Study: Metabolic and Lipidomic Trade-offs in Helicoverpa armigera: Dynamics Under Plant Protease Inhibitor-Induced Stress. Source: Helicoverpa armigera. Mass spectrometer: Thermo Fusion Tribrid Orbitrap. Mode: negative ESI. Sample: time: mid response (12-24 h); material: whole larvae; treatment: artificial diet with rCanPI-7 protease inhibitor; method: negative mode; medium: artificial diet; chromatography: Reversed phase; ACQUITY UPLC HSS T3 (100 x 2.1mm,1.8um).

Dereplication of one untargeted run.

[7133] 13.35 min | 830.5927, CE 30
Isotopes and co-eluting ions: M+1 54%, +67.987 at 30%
W (<10%): m/z 78.9586,131.9199,171.2085,282.2525,411.0247,508.3414,521.2399,576.2048
M (10-30%): m/z 168.0429 [C4H11NO4P-],281.2490 [C18H33O2-]
S (30-70%): m/z 283.2643 [C18H35O2-],770.6298
Vs (>70%): m/z 279.2331 [C18H31O2-]
C45H85NO10P-; most likely C44H84NO8P as [M+HCOO]-. No structure assigned. Estimated probability 0.98.

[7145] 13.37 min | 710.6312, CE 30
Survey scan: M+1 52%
W (<10%): m/z 118.0011,136.9330,265.2174,268.2647 [C17H34NO-],290.2468,337.3477 [C23H45O-],383.3524 [C24H47O3-],408.3839 [C26H50NO2-],410.4022 [C26H52NO2-],422.4009 [C27H52NO2-],446.3451,533.2034,616.6055 [C41H78NO2- (loss of C2H6O4)]
Vs (>70%): m/z 664.6260 [C42H82NO4- (loss of CH2O2)]
The ion is C43H84NO6-. Estimated probability 1.00.

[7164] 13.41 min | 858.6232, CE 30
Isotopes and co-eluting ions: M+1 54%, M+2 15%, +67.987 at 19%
W (<10%): m/z 168.0431,172.1396,309.2804 [C20H37O2-],333.3931,406.1615,536.3719,741.3880,798.6040 [C45H85NO8P- (loss of C2H4O2)]
M (10-30%): m/z 281.2488 [C18H33O2-]
S (30-70%): m/z 311.2958 [C20H39O2-]
Vs (>70%): m/z 279.2331 [C18H31O2-]
Lipid: PC 18:2_20:0 (C46H88NO8P, [M+HCOO]-).

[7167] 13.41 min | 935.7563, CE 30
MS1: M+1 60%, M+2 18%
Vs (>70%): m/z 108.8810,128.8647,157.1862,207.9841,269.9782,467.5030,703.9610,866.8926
Unknown.

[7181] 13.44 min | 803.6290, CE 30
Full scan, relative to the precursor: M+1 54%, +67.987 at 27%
W (<10%): m/z 78.9589,255.2336,256.2365,279.2333,280.2365
M (10-30%): m/z 168.0431 [C4H11NO4P-]
Vs (>70%): m/z 743.6079 [C42H84N2O6P- (loss of C2H4O2)]
[M+HCOO]- of SM 38:1;O2, C43H87N2O6P (rule-based lipid annotation).

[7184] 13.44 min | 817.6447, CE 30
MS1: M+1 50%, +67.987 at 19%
W (<10%): m/z 78.9587 [O3P-],112.0704,146.0151,219.9221,279.2327 [C18H31O2-],280.2354,281.2505,304.0411,410.0452,410.0745
M (10-30%): m/z 168.0432 [C4H11NO4P-]
Vs (>70%): m/z 757.6231 [C43H86N2O6P- (loss of C2H4O2)]
[M+HCOO]- of SM 39:1;O2, C44H89N2O6P (rule-based lipid annotation).

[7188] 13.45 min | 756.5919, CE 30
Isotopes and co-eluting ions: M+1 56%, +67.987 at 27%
W (<10%): m/z 78.9166,241.9202,353.0745,378.3195,492.3445 [C25H51NO6P-],494.3617 [C25H53NO6P-],632.8575,710.6635,737.8313,745.8425
Vs (>70%): m/z 279.2330 [C18H31O2-],281.2487 [C18H33O2-]
C43H83NO7P-; most likely C43H84NO7P as [M-H]-. No structure assigned. Estimated probability 0.97.

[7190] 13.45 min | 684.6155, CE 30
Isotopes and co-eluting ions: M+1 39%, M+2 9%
W (<10%): m/z 161.8664,175.8164,212.7912,214.8616,241.8858,272.2597 [C16H34NO2-],287.1584,339.1031,406.2660
Vs (>70%): m/z 638.6097 [C40H80NO4- (loss of CH2O2)]
The ion is C41H82NO6-. Estimated probability 0.93.

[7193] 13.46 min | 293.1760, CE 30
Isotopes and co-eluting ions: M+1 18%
W (<10%): m/z 192.1158,218.0950
S (30-70%): m/z 220.1470 [C14H20O2-•],236.1055 [C13H16O4-•]
Vs (>70%): m/z 221.1547 [C14H21O2- (loss of C3H4O2)]
Level 4: C17H25O4-.

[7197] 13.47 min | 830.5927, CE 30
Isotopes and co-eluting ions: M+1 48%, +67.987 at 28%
W (<10%): m/z 78.9587 [O3P-],163.1322,279.2605,306.0173,408.8330,408.8681,428.4228,434.1386,508.3446
M (10-30%): m/z 168.0434 [C4H11NO4P-]
S (30-70%): m/z 281.2488 [C18H33O2-],283.2646 [C18H35O2-]
Vs (>70%): m/z 279.2332 [C18H31O2-],770.6290
C45H85NO10P-; most likely C44H84NO8P as [M+HCOO]-. No structure assigned. Estimated probability 0.97.

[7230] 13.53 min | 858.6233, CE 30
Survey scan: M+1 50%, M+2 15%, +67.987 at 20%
W (<10%): m/z 135.0544,244.7752,309.2778,406.3394,406.3813,406.4128,470.8019,536.3751,700.6211,798.5991 [C45H85NO8P- (loss of C2H4O2)]
M (10-30%): m/z 281.2487 [C18H33O2-]
S (30-70%): m/z 311.2958 [C20H39O2-]
Vs (>70%): m/z 279.2332 [C18H31O2-]
Level 3: PC 18:2_20:0 | C46H88NO8P | [M+HCOO]-.

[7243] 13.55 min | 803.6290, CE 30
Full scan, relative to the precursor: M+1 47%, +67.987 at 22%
W (<10%): m/z 78.9586 [O3P-],162.9626,182.0891,182.1954,206.9090,255.2332,279.2320,280.2363,283.1213,524.5881,637.6412,667.1476
M (10-30%): m/z 168.0432 [C4H11NO4P-]
Vs (>70%): m/z 743.6077 [C42H84N2O6P- (loss of C2H4O2)]
SM 38:1;O2, C43H87N2O6P, [M+HCOO]-; sphingomyelin by its class-specific fragments.

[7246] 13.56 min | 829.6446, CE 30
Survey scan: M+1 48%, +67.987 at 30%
W (<10%): m/z 78.9586 [O3P-],170.7971,184.1803,270.1816,279.2335 [C18H31O2-],280.2359,535.4818
M (10-30%): m/z 168.0433 [C4H11NO4P-],281.2489 [C18H33O2-],282.2520
Vs (>70%): m/z 769.6237 [C44H86N2O6P- (loss of C2H4O2)]
SM 40:2;O2, C45H89N2O6P, [M+HCOO]-; sphingomyelin by its class-specific fragments.

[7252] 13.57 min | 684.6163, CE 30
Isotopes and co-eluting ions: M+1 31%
M (10-30%): m/z 91.8740,342.1699,359.4057,374.7944
Vs (>70%): m/z 638.6094 [C40H80NO4- (loss of CH2O2)]
The ion is C41H82NO6-. Class: Sphingolipids. Estimated probability 0.96.

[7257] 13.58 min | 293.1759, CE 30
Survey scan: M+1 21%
W (<10%): m/z 192.1154,218.0948
S (30-70%): m/z 220.1470 [C14H20O2-•],236.1055 [C13H16O4-•]
Vs (>70%): m/z 221.1548 [C14H21O2- (loss of C3H4O2)]
The ion is best explained as C17H25O4-.

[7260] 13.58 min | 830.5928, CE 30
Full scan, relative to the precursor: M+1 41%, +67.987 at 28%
W (<10%): m/z 89.9528,339.1167,408.8320,429.5058,434.1459,660.4116,727.2894,768.3712,770.5639
M (10-30%): m/z 168.0429 [C4H11NO4P-],283.2646 [C18H35O2-]
S (30-70%): m/z 281.2487 [C18H33O2-],770.6282
Vs (>70%): m/z 279.2329 [C18H31O2-]
C45H85NO10P-; most likely C44H84NO8P as [M+HCOO]-. No structure assigned. Class: Glycerophospholipids. Estimated probability 0.96.

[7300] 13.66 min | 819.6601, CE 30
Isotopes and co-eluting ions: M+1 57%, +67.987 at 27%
W (<10%): m/z 107.9621,125.9929,225.7540,408.4763
M (10-30%): m/z 281.2487 [C18H33O2-],282.2521
S (30-70%): m/z 168.0435 [C4H11NO4P-]
Vs (>70%): m/z 759.6399 [C43H88N2O6P- (loss of C2H4O2)]
Lipid: SM 39:0;O2 (C44H91N2O6P, [M+HCOO]-).

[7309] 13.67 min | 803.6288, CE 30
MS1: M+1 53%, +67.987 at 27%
W (<10%): m/z 78.9587 [O3P-],99.0816,135.1310,138.1254,139.1611,255.3093,256.2363,279.2329 [C18H31O2-],280.2370,325.1299,503.4327,638.1104
M (10-30%): m/z 168.0431 [C4H11NO4P-]
Vs (>70%): m/z 743.6087 [C42H84N2O6P- (loss of C2H4O2)]
Level 3: SM 38:1;O2 | C43H87N2O6P | [M+HCOO]-. Sum composition; the individual chains are not resolved.

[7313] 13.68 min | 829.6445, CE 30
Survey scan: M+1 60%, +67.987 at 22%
W (<10%): m/z 133.1070,182.1637,191.8548,217.1213,288.3571,393.4578,542.3717,632.4111,638.1686
M (10-30%): m/z 168.0425 [C4H11NO4P-],279.2331 [C18H31O2-],280.2359,281.2483 [C18H33O2-]
Vs (>70%): m/z 769.6246 [C44H86N2O6P- (loss of C2H4O2)]
sphingomyelin; SM 40:2;O2; C45H89N2O6P; [M+HCOO]-. Only the total of carbons and double bonds is known.

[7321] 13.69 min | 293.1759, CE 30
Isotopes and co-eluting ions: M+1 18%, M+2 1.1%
W (<10%): m/z 89.0243,192.1153
S (30-70%): m/z 220.1470 [C14H20O2-•],236.1055 [C13H16O4-•]
Vs (>70%): m/z 221.1548 [C14H21O2- (loss of C3H4O2)]
Formula C17H26O4 ([M-H]-), rings plus double bonds: 5. No structure assigned.

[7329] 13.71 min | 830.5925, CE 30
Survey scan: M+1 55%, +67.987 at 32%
W (<10%): m/z 91.9230,110.9884,154.8132,168.0429 [C4H11NO4P-],367.4039,410.8660,413.0059,489.9921,505.7146,602.6867
M (10-30%): m/z 770.6298
S (30-70%): m/z 281.2486 [C18H33O2-],283.2645 [C18H35O2-]
Vs (>70%): m/z 279.2331 [C18H31O2-]
C45H85NO10P-; most likely C44H84NO8P as [M+HCOO]-. No structure assigned. Estimated probability 0.95.

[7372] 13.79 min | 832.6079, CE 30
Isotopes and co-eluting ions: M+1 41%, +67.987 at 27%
W (<10%): m/z 160.0137,262.8960,385.6949,508.3445,513.5883,569.5356
M (10-30%): m/z 168.0433 [C4H11NO4P-]
S (30-70%): m/z 283.2645 [C18H35O2-]
Vs (>70%): m/z 281.2487 [C18H33O2-],772.6434
Lipid PC 36:1 (C44H86NO8P, [M+HCOO]-); chains and positions are not fixed. Estimated probability 0.94.

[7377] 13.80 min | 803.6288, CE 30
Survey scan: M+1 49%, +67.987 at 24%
W (<10%): m/z 78.9588 [O3P-],92.9655,188.2013 [C11H26NO-],224.8980,280.2348,346.0029,714.8826
M (10-30%): m/z 168.0430 [C4H11NO4P-],255.2329 [C16H31O2-],279.2323 [C18H31O2-],408.7247
Vs (>70%): m/z 743.6071 [C42H84N2O6P- (loss of C2H4O2)]
sphingomyelin; SM 38:1;O2; C43H87N2O6P; [M+HCOO]-.

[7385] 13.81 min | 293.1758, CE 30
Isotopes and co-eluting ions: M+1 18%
W (<10%): m/z 192.1156,218.0955
S (30-70%): m/z 220.1470 [C14H20O2-•],236.1055 [C13H16O4-•]
Vs (>70%): m/z 221.1548 [C14H21O2- (loss of C3H4O2)]
Level 4: C17H25O4-.

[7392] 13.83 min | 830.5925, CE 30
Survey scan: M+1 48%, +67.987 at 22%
W (<10%): m/z 84.1036,89.9305,120.1620,236.7745,240.9792,303.2289,336.7184,649.5236,658.8127
M (10-30%): m/z 281.2486 [C18H33O2-],770.6294
S (30-70%): m/z 283.2647 [C18H35O2-]
Vs (>70%): m/z 279.2332 [C18H31O2-]
The ion is C45H85NO10P-. Estimated probability 0.98.

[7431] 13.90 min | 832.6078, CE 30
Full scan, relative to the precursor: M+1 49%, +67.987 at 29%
W (<10%): m/z 140.1416,151.1992,160.1996,174.9763,279.2340 [C18H31O2-],364.2311,424.7043,454.4648 [C29H60NO2-],611.5394,772.5814
M (10-30%): m/z 168.0428 [C4H11NO4P-]
S (30-70%): m/z 283.2644 [C18H35O2-],772.6440
Vs (>70%): m/z 281.2491 [C18H33O2-]
Level 3: PC 18:0_18:1 | C44H86NO8P | [M+HCOO]-.

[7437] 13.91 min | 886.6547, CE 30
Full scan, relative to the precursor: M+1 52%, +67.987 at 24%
W (<10%): m/z 81.9394,85.0475,98.0811,116.9609,237.8711,337.3111 [C22H41O2-],496.8003,584.5408,691.9382,826.6380
M (10-30%): m/z 281.2487 [C18H33O2-],339.3270 [C22H43O2-]
Vs (>70%): m/z 279.2330 [C18H31O2-]
Head-group and chain ions give phosphatidylcholine: PC 18:2_22:0, C48H92NO8P, [M+HCOO]-.

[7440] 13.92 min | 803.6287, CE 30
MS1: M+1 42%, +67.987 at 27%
W (<10%): m/z 107.0398
M (10-30%): m/z 117.9544,168.0429 [C4H11NO4P-],177.0975,203.8831,255.2332 [C16H31O2-],256.2364,279.2328 [C18H31O2-],280.2364,298.1722,408.7741,467.1855,470.2480
Vs (>70%): m/z 743.6099 [C42H84N2O6P- (loss of C2H4O2)]
[M+HCOO]- of SM 38:1;O2, C43H87N2O6P (rule-based lipid annotation).

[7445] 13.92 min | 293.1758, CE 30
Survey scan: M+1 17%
W (<10%): m/z 89.0243,192.1153,218.0950
S (30-70%): m/z 220.1470 [C14H20O2-•],236.1055 [C13H16O4-•]
Vs (>70%): m/z 221.1548 [C14H21O2- (loss of C3H4O2)]
Formula only (level 4): ion C17H25O4-; adduct uncertain.

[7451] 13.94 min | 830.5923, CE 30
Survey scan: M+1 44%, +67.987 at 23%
W (<10%): m/z 97.8769,270.0248,282.8673,314.1391 [C18H20NO4-],420.1782 [C18H31NO8P-],482.1623,523.9066,622.2067
M (10-30%): m/z 770.6298
S (30-70%): m/z 281.2495 [C18H33O2-],283.2647 [C18H35O2-]
Vs (>70%): m/z 279.2332 [C18H31O2-]
The ion is C45H85NO10P-. Class: Glycerophospholipids. Estimated probability 0.98.

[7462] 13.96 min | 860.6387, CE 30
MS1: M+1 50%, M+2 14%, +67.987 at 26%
W (<10%): m/z 168.0434,243.3079,283.2646,406.1517,536.3730 [C27H55NO7P-],695.9799,796.2858,800.6183 [C45H87NO8P- (loss of C2H4O2)]
S (30-70%): m/z 311.2959 [C20H39O2-]
Vs (>70%): m/z 281.2488 [C18H33O2-]
[M+HCOO]- of PC 18:1_20:0, C46H90NO8P (rule-based lipid annotation). Double-bond positions are not determined.

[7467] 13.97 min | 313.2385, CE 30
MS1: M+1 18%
M (10-30%): m/z 75.0085 [C2H3O3-],79.9699,95.9529,171.1021 [C9H15O3-]
S (30-70%): m/z 183.1387 [C11H19O2-],201.1130 [C10H17O4-],255.2326 [C16H31O2- (loss of C2H2O2)],295.2284 [C18H31O3- (loss of H2O)]
Vs (>70%): m/z 313.2387 [C18H33O4- precursor]
The ion is C18H33O4-. May be an in-source fragment. Estimated probability 1.00.

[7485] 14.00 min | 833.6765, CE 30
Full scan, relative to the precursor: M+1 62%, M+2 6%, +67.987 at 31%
W (<10%): m/z 126.0704,199.9049,408.8322,423.4077
M (10-30%): m/z 168.0429 [C4H11NO4P-],282.2525,283.2649 [C18H35O2-]
S (30-70%): m/z 281.2485 [C18H33O2-]
Vs (>70%): m/z 773.6551 [C44H90N2O6P- (loss of C2H4O2)]
Fragments are those of a sphingomyelin. Mass fits SM 40:0;O2, C45H93N2O6P, as [M+HCOO]-. Only the total of carbons and double bonds is known.
